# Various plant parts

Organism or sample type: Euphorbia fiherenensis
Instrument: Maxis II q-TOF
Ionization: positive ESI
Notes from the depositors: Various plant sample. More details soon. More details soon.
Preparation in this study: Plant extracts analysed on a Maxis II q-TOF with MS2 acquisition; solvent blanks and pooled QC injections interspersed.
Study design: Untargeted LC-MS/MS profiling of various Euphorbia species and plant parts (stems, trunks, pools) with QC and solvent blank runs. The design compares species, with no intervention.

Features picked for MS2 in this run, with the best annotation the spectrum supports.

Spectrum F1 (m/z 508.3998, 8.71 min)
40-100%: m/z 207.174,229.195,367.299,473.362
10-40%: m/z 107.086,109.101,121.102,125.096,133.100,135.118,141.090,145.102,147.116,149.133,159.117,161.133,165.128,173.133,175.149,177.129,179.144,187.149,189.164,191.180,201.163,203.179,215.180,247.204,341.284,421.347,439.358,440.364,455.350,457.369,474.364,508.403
Likely formula C30H50O5 ([M+NH4]+, ion C30H54NO5+).

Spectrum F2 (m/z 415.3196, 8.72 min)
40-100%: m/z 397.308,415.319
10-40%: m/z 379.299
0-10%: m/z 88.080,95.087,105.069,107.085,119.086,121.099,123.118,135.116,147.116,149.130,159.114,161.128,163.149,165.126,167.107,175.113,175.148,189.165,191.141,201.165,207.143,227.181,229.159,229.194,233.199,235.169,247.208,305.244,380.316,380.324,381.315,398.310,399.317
Ion formula C27H43O3+; adduct and structure open.

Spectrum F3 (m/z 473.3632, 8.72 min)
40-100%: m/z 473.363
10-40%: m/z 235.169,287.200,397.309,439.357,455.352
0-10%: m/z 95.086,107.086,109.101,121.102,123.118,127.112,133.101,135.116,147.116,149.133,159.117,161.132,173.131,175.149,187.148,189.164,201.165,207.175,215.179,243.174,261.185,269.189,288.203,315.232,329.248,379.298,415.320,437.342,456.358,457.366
Ion formula C30H49O4+; adduct and structure open.
